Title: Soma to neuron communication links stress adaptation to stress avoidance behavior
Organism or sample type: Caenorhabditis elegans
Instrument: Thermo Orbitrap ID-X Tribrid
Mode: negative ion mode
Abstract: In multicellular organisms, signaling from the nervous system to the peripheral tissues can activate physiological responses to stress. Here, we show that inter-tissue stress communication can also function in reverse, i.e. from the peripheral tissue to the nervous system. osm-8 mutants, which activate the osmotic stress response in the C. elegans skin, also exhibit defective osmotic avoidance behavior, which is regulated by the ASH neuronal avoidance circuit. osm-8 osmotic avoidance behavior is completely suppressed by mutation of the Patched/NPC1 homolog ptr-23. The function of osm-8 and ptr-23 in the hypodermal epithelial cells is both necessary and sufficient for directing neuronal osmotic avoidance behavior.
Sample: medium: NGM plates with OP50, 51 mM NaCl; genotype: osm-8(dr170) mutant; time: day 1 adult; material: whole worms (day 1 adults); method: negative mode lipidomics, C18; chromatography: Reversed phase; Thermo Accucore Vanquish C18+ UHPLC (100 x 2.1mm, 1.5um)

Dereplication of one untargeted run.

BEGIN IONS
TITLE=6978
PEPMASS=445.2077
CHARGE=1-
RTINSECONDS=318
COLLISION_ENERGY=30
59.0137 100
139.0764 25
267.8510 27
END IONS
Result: The ion is C21H33O10-. Another ion of the same compound would help confirm this.
Peaks: 59.0137 C2H3O2- | 139.0764 C8H11O2-

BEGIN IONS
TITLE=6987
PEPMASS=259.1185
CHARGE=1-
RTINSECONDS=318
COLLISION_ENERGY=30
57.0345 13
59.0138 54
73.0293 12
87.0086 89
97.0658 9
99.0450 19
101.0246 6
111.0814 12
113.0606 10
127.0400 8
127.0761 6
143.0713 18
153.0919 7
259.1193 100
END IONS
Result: The ion is C12H19O6-.
Peaks: 57.0345 C3H5O- | 59.0138 C2H3O2- | 73.0293 C3H5O2- | 87.0086 C3H3O3- | 97.0658 C6H9O- | 99.0450 C5H7O2- | 101.0246 C4H5O3- | 111.0814 C7H11O- | 113.0606 C6H9O2- | 127.0400 C6H7O3- | 127.0761 C7H11O2- | 143.0713 C7H11O3- | 153.0919 C9H13O2- | 259.1193 precursor

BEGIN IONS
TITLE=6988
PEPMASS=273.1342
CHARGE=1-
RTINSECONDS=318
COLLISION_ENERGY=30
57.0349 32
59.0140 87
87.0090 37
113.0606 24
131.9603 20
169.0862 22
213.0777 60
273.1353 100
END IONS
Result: The ion is C13H21O6-.
Peaks: 57.0349 C3H5O- | 59.0140 C2H3O2- | 87.0090 C3H3O3- | 113.0606 C6H9O2- | 169.0862 C9H13O3- | 213.0777 C10H13O5- | 273.1353 precursor

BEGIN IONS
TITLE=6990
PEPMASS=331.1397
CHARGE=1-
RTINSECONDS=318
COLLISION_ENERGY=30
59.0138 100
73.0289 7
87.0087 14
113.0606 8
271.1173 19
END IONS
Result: The ion is C15H23O8-.
Peaks: 59.0138 C2H3O2- | 73.0289 C3H5O2- | 87.0087 C3H3O3- | 113.0606 C6H9O2-

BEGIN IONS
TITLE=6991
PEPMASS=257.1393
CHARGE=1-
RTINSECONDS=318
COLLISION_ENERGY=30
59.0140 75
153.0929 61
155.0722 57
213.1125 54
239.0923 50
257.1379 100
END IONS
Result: The ion is C13H21O5-.
Peaks: 59.0140 C2H3O2- | 153.0929 C9H13O2- | 155.0722 C8H11O3- | 213.1125 C11H17O4- | 257.1379 precursor

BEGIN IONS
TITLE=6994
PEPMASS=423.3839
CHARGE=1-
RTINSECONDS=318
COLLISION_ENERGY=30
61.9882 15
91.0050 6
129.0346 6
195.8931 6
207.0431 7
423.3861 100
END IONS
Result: No confident match or formula.

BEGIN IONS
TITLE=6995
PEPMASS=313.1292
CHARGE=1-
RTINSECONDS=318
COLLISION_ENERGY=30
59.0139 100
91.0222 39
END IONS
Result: The ion is C15H21O7-. Another ion of the same compound would help confirm this.
Peaks: 59.0139 C2H3O2-

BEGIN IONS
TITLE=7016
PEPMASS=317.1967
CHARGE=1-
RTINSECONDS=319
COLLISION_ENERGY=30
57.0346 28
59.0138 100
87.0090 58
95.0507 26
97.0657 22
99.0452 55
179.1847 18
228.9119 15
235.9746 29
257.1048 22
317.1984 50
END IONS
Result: The ion is C16H29O6-.
Peaks: 57.0346 C3H5O- | 59.0138 C2H3O2- | 87.0090 C3H3O3- | 95.0507 C6H7O- | 97.0657 C6H9O- | 99.0452 C5H7O2- | 317.1984 precursor

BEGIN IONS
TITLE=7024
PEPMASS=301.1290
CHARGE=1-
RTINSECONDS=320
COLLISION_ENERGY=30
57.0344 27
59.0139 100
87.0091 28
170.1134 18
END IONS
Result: The ion is C14H21O7-.
Peaks: 57.0344 C3H5O- | 59.0139 C2H3O2- | 87.0091 C3H3O3-

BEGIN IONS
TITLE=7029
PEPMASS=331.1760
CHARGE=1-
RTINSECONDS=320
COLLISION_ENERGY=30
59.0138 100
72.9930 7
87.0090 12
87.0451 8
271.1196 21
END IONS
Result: The ion is C16H27O7-.
Peaks: 59.0138 C2H3O2- | 72.9930 C2HO3- | 87.0090 C3H3O3- | 87.0451 C4H7O2- | 271.1196 C13H19O6-

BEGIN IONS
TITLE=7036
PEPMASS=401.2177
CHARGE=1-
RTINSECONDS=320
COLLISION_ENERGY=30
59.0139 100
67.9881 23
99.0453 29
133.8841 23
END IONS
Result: The ion is C20H33O8-.
Peaks: 59.0139 C2H3O2- | 99.0453 C5H7O2-

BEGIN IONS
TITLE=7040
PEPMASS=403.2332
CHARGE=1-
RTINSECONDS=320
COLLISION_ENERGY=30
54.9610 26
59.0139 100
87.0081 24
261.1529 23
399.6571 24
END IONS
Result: The ion is C20H35O8-.
Peaks: 59.0139 C2H3O2- | 87.0081 C3H3O3-

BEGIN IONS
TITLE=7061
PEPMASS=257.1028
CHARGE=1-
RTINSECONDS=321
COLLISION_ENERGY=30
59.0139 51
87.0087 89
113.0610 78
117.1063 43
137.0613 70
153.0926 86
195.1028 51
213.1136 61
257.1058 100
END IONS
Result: The ion is C12H17O6-.
Peaks: 59.0139 C2H3O2- | 87.0087 C3H3O3- | 113.0610 C6H9O2- | 137.0613 C8H9O2- | 153.0926 C9H13O2- | 195.1028 C11H15O3- | 213.1136 C11H17O4- | 257.1058 precursor

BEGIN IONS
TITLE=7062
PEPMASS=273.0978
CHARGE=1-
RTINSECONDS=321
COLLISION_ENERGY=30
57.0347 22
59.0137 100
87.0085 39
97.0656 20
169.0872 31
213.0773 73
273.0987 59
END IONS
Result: The ion is C12H17O7-.
Peaks: 57.0347 C3H5O- | 59.0137 C2H3O2- | 87.0085 C3H3O3- | 97.0656 C6H9O- | 169.0872 C9H13O3- | 213.0773 C10H13O5- | 273.0987 precursor

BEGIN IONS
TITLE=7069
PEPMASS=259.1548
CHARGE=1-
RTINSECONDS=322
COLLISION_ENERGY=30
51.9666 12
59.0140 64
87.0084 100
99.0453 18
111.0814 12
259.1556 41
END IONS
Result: The ion is C13H23O5-.
Peaks: 59.0140 C2H3O2- | 87.0084 C3H3O3- | 99.0453 C5H7O2- | 111.0814 C7H11O- | 259.1556 precursor

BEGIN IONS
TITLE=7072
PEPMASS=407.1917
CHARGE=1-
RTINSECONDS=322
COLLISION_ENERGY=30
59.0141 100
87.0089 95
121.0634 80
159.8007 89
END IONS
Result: The ion is C18H31O10-.
Peaks: 59.0141 C2H3O2- | 87.0089 C3H3O3-

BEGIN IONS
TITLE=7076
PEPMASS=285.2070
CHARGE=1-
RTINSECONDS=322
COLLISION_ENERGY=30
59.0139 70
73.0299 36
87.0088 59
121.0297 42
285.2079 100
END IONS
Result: The ion is C16H29O4-.
Peaks: 59.0139 C2H3O2- | 73.0299 C3H5O2- | 87.0088 C3H3O3- | 121.0297 C7H5O2- | 285.2079 precursor

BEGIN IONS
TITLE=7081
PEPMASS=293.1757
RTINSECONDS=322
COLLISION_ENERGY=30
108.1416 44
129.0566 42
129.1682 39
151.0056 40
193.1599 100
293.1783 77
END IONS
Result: Unknown.

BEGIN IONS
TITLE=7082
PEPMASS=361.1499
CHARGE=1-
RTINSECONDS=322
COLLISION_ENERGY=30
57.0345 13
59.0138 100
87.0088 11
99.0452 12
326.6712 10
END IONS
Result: The ion is C16H25O9-.
Peaks: 57.0345 C3H5O- | 59.0138 C2H3O2- | 87.0088 C3H3O3- | 99.0452 C5H7O2-

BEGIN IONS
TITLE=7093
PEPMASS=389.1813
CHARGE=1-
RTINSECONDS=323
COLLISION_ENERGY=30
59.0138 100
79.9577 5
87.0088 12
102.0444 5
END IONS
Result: The ion is C18H29O9-.
Peaks: 59.0138 C2H3O2- | 87.0088 C3H3O3-

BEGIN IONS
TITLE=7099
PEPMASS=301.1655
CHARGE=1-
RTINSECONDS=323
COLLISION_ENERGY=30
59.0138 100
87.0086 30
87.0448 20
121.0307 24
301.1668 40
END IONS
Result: The ion is C15H25O6-.
Peaks: 59.0138 C2H3O2- | 87.0086 C3H3O3- | 87.0448 C4H7O2- | 301.1668 precursor

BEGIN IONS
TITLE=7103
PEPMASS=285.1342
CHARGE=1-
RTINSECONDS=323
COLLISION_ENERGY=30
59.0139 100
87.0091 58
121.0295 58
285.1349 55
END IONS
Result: The ion is C14H21O6-.
Peaks: 59.0139 C2H3O2- | 87.0091 C3H3O3- | 121.0295 C7H5O2- | 285.1349 precursor

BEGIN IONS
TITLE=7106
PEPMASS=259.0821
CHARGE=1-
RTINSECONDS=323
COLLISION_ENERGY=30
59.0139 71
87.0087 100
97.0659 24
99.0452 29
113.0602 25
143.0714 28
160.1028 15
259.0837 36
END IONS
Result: The ion is C11H15O7-.
Peaks: 59.0139 C2H3O2- | 87.0087 C3H3O3- | 97.0659 C6H9O- | 99.0452 C5H7O2- | 113.0602 C6H9O2- | 143.0714 C7H11O3- | 259.0837 precursor

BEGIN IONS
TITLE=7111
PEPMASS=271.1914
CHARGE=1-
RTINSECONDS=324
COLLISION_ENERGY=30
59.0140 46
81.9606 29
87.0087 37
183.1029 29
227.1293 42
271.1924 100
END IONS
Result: The ion is C15H27O4-.
Peaks: 59.0140 C2H3O2- | 87.0087 C3H3O3- | 183.1029 C10H15O3- | 227.1293 C12H19O4- | 271.1924 precursor

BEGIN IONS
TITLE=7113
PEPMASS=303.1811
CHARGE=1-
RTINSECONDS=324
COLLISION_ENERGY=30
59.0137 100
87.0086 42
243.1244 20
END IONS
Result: The ion is C15H27O6-.
Peaks: 59.0137 C2H3O2- | 87.0086 C3H3O3- | 243.1244 C12H19O5-

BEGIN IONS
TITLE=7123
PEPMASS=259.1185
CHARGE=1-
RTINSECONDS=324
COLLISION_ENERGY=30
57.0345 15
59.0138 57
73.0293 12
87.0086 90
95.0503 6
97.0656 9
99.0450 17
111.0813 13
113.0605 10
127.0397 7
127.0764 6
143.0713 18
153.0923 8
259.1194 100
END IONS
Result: The ion is C12H19O6-.
Peaks: 57.0345 C3H5O- | 59.0138 C2H3O2- | 73.0293 C3H5O2- | 87.0086 C3H3O3- | 95.0503 C6H7O- | 97.0656 C6H9O- | 99.0450 C5H7O2- | 111.0813 C7H11O- | 113.0605 C6H9O2- | 127.0397 C6H7O3- | 127.0764 C7H11O2- | 143.0713 C7H11O3- | 153.0923 C9H13O2- | 259.1194 precursor

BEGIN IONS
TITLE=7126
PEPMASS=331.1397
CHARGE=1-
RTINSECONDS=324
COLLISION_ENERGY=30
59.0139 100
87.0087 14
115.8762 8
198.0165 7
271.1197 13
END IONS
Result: The ion is C15H23O8-.
Peaks: 59.0139 C2H3O2- | 87.0087 C3H3O3-

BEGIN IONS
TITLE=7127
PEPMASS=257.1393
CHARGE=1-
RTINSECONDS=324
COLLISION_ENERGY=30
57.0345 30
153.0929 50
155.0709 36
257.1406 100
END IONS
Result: The ion is C13H21O5-.
Peaks: 57.0345 C3H5O- | 153.0929 C9H13O2- | 155.0709 C8H11O3- | 257.1406 precursor

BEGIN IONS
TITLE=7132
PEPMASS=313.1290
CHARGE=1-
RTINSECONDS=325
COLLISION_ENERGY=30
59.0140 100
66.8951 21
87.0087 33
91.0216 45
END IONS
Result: The ion is C15H21O7-. Another ion of the same compound would help confirm this.
Peaks: 59.0140 C2H3O2- | 87.0087 C3H3O3-

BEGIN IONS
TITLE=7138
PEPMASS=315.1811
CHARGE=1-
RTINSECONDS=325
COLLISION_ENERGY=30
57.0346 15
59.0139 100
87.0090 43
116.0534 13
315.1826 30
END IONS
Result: The ion is C16H27O6-.
Peaks: 57.0346 C3H5O- | 59.0139 C2H3O2- | 87.0090 C3H3O3- | 315.1826 precursor

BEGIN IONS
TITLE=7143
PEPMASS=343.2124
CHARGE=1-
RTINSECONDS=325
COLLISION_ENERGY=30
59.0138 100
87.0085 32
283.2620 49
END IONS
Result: The ion is C18H31O6-.
Peaks: 59.0138 C2H3O2- | 87.0085 C3H3O3-

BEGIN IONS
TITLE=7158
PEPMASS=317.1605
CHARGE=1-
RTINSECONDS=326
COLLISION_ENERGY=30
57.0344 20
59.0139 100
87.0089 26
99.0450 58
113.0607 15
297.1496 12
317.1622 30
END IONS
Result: The ion is C15H25O7-.
Peaks: 57.0344 C3H5O- | 59.0139 C2H3O2- | 87.0089 C3H3O3- | 99.0450 C5H7O2- | 113.0607 C6H9O2- | 317.1622 precursor

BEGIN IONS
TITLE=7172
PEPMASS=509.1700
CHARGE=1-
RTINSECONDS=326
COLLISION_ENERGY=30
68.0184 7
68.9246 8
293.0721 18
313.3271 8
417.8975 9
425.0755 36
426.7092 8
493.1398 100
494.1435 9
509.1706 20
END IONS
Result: Unknown.
